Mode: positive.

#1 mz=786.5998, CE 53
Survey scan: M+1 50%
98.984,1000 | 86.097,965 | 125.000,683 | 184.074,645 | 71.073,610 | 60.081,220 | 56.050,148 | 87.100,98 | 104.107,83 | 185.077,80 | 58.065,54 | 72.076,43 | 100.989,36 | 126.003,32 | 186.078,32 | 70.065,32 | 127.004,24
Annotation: phosphatidylcholine; PC 36:2; C44H84NO8P; [M+H]+. RT = 8.4 min.
Peak formulas, by exact mass: 184.074 = C5H15NO4P+ | 125.000 = C2H6O4P+ | 104.107 = C5H14NO+ | 98.984 = H4O4P+ | 86.097 = C5H12N+ | 60.081 = C3H10N+ | 58.065 = C3H8N+ | 56.050 = C3H6N+

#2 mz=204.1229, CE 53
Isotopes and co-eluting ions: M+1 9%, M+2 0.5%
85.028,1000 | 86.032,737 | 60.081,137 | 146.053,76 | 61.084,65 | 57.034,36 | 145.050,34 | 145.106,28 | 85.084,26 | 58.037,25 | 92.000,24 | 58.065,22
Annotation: Composition C9H18NO4+; not identified further. (p = 1.00). RT = 8.4 min.
Ranked candidates for C9H18NO4 [M+H]+: 30% Acetylcarnitine, CC(=O)OC(CC(=O)O)C[N+](C)(C)C | 70% other
Peak formulas, by exact mass: 85.028 = C4H5O2+ (C5H13NO2 lost) | 60.081 = C3H10N+ (C6H8O4 lost)

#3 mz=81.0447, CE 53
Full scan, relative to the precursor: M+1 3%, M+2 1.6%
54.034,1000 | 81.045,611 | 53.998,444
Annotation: Likely formula C4H4N2 ([M+H]+, ion C4H5N2+). (p = 0.94). RT = 8.4 min.
Ranked candidates for C4H4N2 [M+H]+: 30% Pyrimidine, c1cncnc1 | 30% Pyrazine, c1cnccn1 | 14% Pyridazine, c1ccnnc1 | 26% other
Peak formulas, by exact mass: 81.045 = C4H5N2+ (precursor) | 54.034 = C3H4N+ (HCN lost)

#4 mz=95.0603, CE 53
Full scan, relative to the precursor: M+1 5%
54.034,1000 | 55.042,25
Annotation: Composition C5H7N2+; not identified further. (p = 1.00). RT = 8.4 min.
Peak formulas, by exact mass: 54.034 = C3H4N+ (C2H3N lost)

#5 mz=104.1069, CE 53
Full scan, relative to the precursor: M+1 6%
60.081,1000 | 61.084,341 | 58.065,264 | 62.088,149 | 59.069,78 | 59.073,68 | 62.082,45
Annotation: C5H14NO, seen as [M]+; assigned to Choline, C[N+](C)(C)CCO. Class: Organonitrogen compounds. (p = 0.94). RT = 8.4 min.
Ranked candidates for C5H14NO [M]+: 94% Choline, C[N+](C)(C)CCO | 6% other
Peak formulas, by exact mass: 60.081 = C3H10N+ protonated trimethylamine | 58.065 = C3H8N+ dimethyliminium

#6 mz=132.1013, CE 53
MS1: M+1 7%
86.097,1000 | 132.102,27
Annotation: Composition C6H14NO2+; not identified further. Class: Carboxylic acids and derivatives. (p = 0.99). RT = 8.5 min.
Peak formulas, by exact mass: 132.102 = C6H14NO2+ (precursor) | 86.097 = C5H12N+ (CH2O2 lost)

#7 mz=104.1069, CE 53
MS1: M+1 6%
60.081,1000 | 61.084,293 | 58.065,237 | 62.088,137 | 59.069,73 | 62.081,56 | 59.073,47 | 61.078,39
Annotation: C5H14NO, seen as [M]+; assigned to Choline, C[N+](C)(C)CCO. Class: Organonitrogen compounds. (p = 0.94). RT = 8.5 min.
Ranked candidates for C5H14NO [M]+: 94% Choline, C[N+](C)(C)CCO | 6% other
Peak formulas, by exact mass: 60.081 = C3H10N+ protonated trimethylamine | 58.065 = C3H8N+ dimethyliminium

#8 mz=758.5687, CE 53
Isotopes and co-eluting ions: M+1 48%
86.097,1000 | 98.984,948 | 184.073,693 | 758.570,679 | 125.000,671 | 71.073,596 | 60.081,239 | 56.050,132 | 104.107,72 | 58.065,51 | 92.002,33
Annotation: [M+H]+ of PC 34:2, C42H80NO8P (rule-based lipid annotation). Sum composition; the individual chains are not resolved. RT = 8.6 min.
Peak formulas, by exact mass: 758.570 = C42H81NO8P+ (precursor) | 184.073 = C5H15NO4P+ | 125.000 = C2H6O4P+ | 104.107 = C5H14NO+ | 98.984 = H4O4P+ | 86.097 = C5H12N+ | 60.081 = C3H10N+ | 58.065 = C3H8N+ | 56.050 = C3H6N+

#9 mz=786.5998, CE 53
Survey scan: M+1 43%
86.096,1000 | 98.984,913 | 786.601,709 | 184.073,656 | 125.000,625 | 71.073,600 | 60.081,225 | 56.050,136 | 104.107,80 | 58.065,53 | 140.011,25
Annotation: Lipid: PC 36:2 (C44H84NO8P, [M+H]+). RT = 8.6 min.
Peak formulas, by exact mass: 786.601 = C44H85NO8P+ (precursor) | 184.073 = C5H15NO4P+ | 125.000 = C2H6O4P+ | 104.107 = C5H14NO+ | 98.984 = H4O4P+ | 86.096 = C5H12N+ | 60.081 = C3H10N+ | 58.065 = C3H8N+ | 56.050 = C3H6N+

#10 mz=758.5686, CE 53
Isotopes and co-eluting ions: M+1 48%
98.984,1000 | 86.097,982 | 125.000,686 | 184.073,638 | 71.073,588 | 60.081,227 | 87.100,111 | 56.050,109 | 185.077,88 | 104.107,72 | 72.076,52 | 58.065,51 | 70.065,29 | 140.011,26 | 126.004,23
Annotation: phosphatidylcholine; PC 34:2; C42H80NO8P; [M+H]+. RT = 8.6 min.
Peak formulas, by exact mass: 184.073 = C5H15NO4P+ | 125.000 = C2H6O4P+ | 104.107 = C5H14NO+ | 98.984 = H4O4P+ | 86.097 = C5H12N+ | 60.081 = C3H10N+ | 58.065 = C3H8N+ | 56.050 = C3H6N+

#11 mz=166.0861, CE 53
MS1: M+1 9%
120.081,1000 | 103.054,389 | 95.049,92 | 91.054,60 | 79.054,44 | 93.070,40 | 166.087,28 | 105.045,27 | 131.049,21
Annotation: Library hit: Phenylalanine; C9H11NO2; [M+H]+; NC(Cc1ccccc1)C(=O)O. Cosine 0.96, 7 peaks. RT = 8.6 min.
Peak formulas, by exact mass: 166.087 = C9H12NO2+ (precursor) | 120.081 = C8H10N+ phenylalanine immonium | 103.054 = C8H7+ (CH5NO2 lost) | 95.049 = C6H7O+ (C3H5NO lost) | 93.070 = C7H9+ (C2H3NO2 lost) | 91.054 = C7H7+ benzyl/tropylium | 79.054 = C6H7+ (C3H5NO2 lost)

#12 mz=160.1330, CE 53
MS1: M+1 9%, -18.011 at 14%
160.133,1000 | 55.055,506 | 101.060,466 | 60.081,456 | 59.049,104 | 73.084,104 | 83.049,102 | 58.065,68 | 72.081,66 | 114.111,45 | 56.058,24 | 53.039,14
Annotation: Composition C8H18NO2+; not identified further. (p = 1.00). RT = 8.6 min.
Peak formulas, by exact mass: 160.133 = C8H18NO2+ (precursor) | 101.060 = C5H9O2+ (C3H9N lost) | 83.049 = C5H7O+ (C3H11NO lost) | 72.081 = C4H10N+ (C4H8O2 lost) | 60.081 = C3H10N+ (C5H8O2 lost) | 59.049 = C3H7O+ (C5H11NO lost) | 58.065 = C3H8N+ (C5H10O2 lost) | 55.055 = C4H7+ (C4H11NO2 lost)

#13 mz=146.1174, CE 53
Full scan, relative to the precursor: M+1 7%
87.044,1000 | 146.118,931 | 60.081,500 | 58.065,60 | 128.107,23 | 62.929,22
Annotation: Composition C7H16NO2+; not identified further. (p = 1.00). RT = 8.7 min.
Peak formulas, by exact mass: 146.118 = C7H16NO2+ (precursor) | 87.044 = C4H7O2+ (C3H9N lost) | 60.081 = C3H10N+ (C4H6O2 lost) | 58.065 = C3H8N+ (C4H8O2 lost)

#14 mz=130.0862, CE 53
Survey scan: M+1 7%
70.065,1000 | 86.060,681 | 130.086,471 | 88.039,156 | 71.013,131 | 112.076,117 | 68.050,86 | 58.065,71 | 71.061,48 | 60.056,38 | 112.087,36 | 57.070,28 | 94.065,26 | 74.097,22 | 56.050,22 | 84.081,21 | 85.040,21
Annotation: Likely formula C6H11NO2 ([M+H]+, ion C6H12NO2+). (p = 0.71). RT = 8.7 min.
Peak formulas, by exact mass: 130.086 = C6H12NO2+ (precursor) | 112.076 = C6H10NO+ (H2O lost) | 88.039 = C3H6NO2+ (C3H6 lost) | 86.060 = C4H8NO+ (C2H4O lost) | 71.013 = C3H3O2+ (C3H9N lost) | 70.065 = C4H8N+ (C2H4O2 lost) | 68.050 = C4H6N+ (C2H6O2 lost) | 58.065 = C3H8N+ (C3H4O2 lost)

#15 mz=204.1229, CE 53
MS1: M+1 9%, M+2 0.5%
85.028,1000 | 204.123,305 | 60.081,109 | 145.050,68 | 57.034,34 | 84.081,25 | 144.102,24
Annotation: [M+H]+, C9H17NO4, CC(=O)OC(CC(=O)[O-])C[N+](C)(C)C, Acetylcarnitine [level 2]. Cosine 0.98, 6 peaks. RT = 8.7 min.
Peak formulas, by exact mass: 204.123 = C9H18NO4+ (precursor) | 145.050 = C6H9O4+ (C3H9N lost) | 144.102 = C7H14NO2+ (C2H4O2 lost) | 85.028 = C4H5O2+ acylcarnitine marker | 84.081 = C5H10N+ (C4H8O4 lost) | 60.081 = C3H10N+ protonated trimethylamine | 57.034 = C3H5O+ (C6H13NO3 lost)

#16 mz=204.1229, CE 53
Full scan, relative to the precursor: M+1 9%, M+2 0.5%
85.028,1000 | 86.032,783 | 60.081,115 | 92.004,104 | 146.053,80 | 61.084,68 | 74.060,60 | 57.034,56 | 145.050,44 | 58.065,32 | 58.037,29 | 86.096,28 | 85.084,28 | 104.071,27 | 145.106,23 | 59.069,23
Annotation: Composition C9H18NO4+; not identified further. (p = 1.00). RT = 8.7 min.
Ranked candidates for C9H18NO4 [M+H]+: 30% Acetylcarnitine, CC(=O)OC(CC(=O)O)C[N+](C)(C)C | 70% other
Peak formulas, by exact mass: 145.050 = C6H9O4+ (C3H9N lost) | 85.028 = C4H5O2+ (C5H13NO2 lost) | 74.060 = C3H8NO+ (C6H10O3 lost) | 60.081 = C3H10N+ (C6H8O4 lost) | 57.034 = C3H5O+ (C6H13NO3 lost)

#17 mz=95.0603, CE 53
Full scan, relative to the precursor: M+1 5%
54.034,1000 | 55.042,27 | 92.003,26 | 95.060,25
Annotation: Composition C5H7N2+; not identified further. (p = 0.97). RT = 8.8 min.
Peak formulas, by exact mass: 95.060 = C5H7N2+ (precursor) | 54.034 = C3H4N+ (C2H3N lost)

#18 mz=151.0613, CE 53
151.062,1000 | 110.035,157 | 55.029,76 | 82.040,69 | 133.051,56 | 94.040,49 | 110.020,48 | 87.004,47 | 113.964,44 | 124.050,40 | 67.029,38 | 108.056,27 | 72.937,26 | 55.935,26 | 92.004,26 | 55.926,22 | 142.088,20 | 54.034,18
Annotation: Composition C6H7N4O+; not identified further. Class: Imidazopyrimidines. (p = 1.00). RT = 8.8 min.
Peak formulas, by exact mass: 151.062 = C6H7N4O+ (precursor) | 133.051 = C6H5N4+ (H2O lost) | 124.050 = C5H6N3O+ (HCN lost) | 110.035 = C4H4N3O+ (C2H3N lost) | 108.056 = C5H6N3+ (HNCO lost) | 94.040 = C4H4N3+ (C2H3NO lost) | 82.040 = C3H4N3+ (C3H3NO lost) | 67.029 = C3H3N2+ (C3H4N2O lost) | 55.029 = C2H3N2+ (C4H4N2O lost) | 54.034 = C3H4N+ (C3H3N3O lost)

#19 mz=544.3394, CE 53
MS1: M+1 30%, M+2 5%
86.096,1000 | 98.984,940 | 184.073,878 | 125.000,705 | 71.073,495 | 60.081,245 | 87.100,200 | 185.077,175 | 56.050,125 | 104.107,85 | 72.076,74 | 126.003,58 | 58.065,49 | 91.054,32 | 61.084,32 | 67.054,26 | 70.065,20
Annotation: Level 3: LPC 20:4 | C28H50NO7P | [M+H]+. RT = 8.9 min.
Peak formulas, by exact mass: 184.073 = C5H15NO4P+ | 125.000 = C2H6O4P+ | 104.107 = C5H14NO+ | 98.984 = H4O4P+ | 86.096 = C5H12N+ | 60.081 = C3H10N+ | 58.065 = C3H8N+ | 56.050 = C3H6N+

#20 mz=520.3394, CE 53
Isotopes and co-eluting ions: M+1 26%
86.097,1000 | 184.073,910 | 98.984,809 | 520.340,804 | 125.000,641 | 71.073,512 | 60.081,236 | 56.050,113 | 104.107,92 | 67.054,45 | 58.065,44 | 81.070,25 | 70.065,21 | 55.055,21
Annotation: [M+H]+ of LPC 18:2, C26H50NO7P (rule-based lipid annotation). RT = 8.9 min.
Peak formulas, by exact mass: 520.340 = C26H51NO7P+ (precursor) | 184.073 = C5H15NO4P+ | 125.000 = C2H6O4P+ | 104.107 = C5H14NO+ | 98.984 = H4O4P+ | 86.097 = C5H12N+ | 67.054 = C5H7+ | 60.081 = C3H10N+ | 58.065 = C3H8N+ | 56.050 = C3H6N+

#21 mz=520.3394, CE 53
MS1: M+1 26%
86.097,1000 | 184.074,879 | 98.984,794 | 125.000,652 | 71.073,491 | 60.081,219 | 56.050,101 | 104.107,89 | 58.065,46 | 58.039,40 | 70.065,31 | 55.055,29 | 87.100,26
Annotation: [M+H]+ of LPC 18:2, C26H50NO7P (rule-based lipid annotation). RT = 8.9 min.
Peak formulas, by exact mass: 184.074 = C5H15NO4P+ | 125.000 = C2H6O4P+ | 104.107 = C5H14NO+ | 98.984 = H4O4P+ | 86.097 = C5H12N+ | 60.081 = C3H10N+ | 58.065 = C3H8N+ | 56.050 = C3H6N+

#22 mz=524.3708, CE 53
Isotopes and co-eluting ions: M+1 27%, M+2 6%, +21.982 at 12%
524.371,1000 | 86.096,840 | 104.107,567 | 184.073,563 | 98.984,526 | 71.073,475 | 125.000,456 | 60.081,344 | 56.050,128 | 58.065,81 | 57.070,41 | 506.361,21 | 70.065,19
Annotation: Lipid: LPC 18:0 (C26H54NO7P, [M+H]+). RT = 9.0 min.
Peak formulas, by exact mass: 524.371 = C26H55NO7P+ (precursor) | 184.073 = C5H15NO4P+ | 125.000 = C2H6O4P+ | 104.107 = C5H14NO+ | 98.984 = H4O4P+ | 86.096 = C5H12N+ | 60.081 = C3H10N+ | 58.065 = C3H8N+ | 57.070 = C4H9+ | 56.050 = C3H6N+

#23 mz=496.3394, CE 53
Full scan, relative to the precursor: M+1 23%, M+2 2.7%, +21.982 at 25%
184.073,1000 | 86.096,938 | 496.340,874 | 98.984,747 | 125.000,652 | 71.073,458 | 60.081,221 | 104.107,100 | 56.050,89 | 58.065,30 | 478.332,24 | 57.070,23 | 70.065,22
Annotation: Fragments are those of a lysophosphatidylcholine. Mass fits LPC 16:0, C24H50NO7P, as [M+H]+. RT = 9.0 min.
Peak formulas, by exact mass: 496.340 = C24H51NO7P+ (precursor) | 184.073 = C5H15NO4P+ | 125.000 = C2H6O4P+ | 104.107 = C5H14NO+ | 98.984 = H4O4P+ | 86.096 = C5H12N+ | 60.081 = C3H10N+ | 56.050 = C3H6N+

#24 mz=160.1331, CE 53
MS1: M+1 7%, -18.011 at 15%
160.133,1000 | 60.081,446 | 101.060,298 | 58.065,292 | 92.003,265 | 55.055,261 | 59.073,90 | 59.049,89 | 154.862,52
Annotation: Composition C8H18NO2+; not identified further. (p = 1.00). RT = 9.0 min.
Peak formulas, by exact mass: 160.133 = C8H18NO2+ (precursor) | 101.060 = C5H9O2+ (C3H9N lost) | 60.081 = C3H10N+ (C5H8O2 lost) | 59.049 = C3H7O+ (C5H11NO lost) | 58.065 = C3H8N+ (C5H10O2 lost) | 55.055 = C4H7+ (C4H11NO2 lost)

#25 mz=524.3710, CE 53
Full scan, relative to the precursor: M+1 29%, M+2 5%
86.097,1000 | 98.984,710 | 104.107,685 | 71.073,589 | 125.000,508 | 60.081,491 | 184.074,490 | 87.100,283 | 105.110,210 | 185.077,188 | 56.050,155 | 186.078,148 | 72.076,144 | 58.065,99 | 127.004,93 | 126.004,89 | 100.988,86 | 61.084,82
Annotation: LPC 18:0, C26H54NO7P, [M+H]+; lysophosphatidylcholine by its class-specific fragments. RT = 9.0 min.
Peak formulas, by exact mass: 184.074 = C5H15NO4P+ | 125.000 = C2H6O4P+ | 104.107 = C5H14NO+ | 98.984 = H4O4P+ | 86.097 = C5H12N+ | 60.081 = C3H10N+ | 58.065 = C3H8N+ | 56.050 = C3H6N+

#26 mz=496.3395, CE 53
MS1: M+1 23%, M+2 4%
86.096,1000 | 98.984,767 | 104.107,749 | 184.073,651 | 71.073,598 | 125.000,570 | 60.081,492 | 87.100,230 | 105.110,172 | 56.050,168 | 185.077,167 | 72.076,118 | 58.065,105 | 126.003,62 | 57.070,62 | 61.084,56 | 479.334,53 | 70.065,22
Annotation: LPC 16:0, C24H50NO7P, [M+H]+; lysophosphatidylcholine by its class-specific fragments. RT = 9.0 min.
Peak formulas, by exact mass: 184.073 = C5H15NO4P+ | 125.000 = C2H6O4P+ | 104.107 = C5H14NO+ | 98.984 = H4O4P+ | 86.096 = C5H12N+ | 60.081 = C3H10N+ | 58.065 = C3H8N+ | 57.070 = C4H9+ | 56.050 = C3H6N+

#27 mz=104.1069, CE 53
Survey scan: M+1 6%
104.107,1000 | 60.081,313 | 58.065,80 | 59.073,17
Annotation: Composition C5H14NO+; not identified further. Class: Organonitrogen compounds. Possibly formed in the source. (p = 1.00). RT = 9.1 min.
Peak formulas, by exact mass: 104.107 = C5H14NO+ (precursor) | 60.081 = C3H10N+ (C2H4O lost) | 58.065 = C3H8N+ (C2H6O lost)

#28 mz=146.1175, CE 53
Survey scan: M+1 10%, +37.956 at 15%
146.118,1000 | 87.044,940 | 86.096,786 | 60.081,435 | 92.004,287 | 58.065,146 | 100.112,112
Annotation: Composition C7H16NO2+; not identified further. (p = 1.00). RT = 9.1 min.
Peak formulas, by exact mass: 146.118 = C7H16NO2+ (precursor) | 100.112 = C6H14N+ (CH2O2 lost) | 87.044 = C4H7O2+ (C3H9N lost) | 86.096 = C5H12N+ (C2H4O2 lost) | 60.081 = C3H10N+ (C4H6O2 lost) | 58.065 = C3H8N+ (C4H8O2 lost)

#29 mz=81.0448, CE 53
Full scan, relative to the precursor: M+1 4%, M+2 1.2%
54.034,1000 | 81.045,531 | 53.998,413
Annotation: Likely formula C4H4N2 ([M+H]+, ion C4H5N2+). (p = 0.90). RT = 9.2 min.
Ranked candidates for C4H4N2 [M+H]+: 30% Pyrimidine, c1cncnc1 | 17% Pyrazine, c1cnccn1 | 9% Succinonitrile, N#CCCC#N | 8% Pyridazine, c1ccnnc1 | 6% cyclobut-3-ene-1,2-diimine, N=c1ccc1=N | 30% other
Peak formulas, by exact mass: 81.045 = C4H5N2+ (precursor) | 54.034 = C3H4N+ (HCN lost)

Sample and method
MS platform: Thermo Q Exactive Orbitrap
Sample metadata: run type: pooled QC; material: Duodenum; chromatography: HILIC; Merck SeQuant ZIC-HILIC (150 x 2.1 mm, 5 µm); sample source: Quality Control; treatment group: Quality Control
Data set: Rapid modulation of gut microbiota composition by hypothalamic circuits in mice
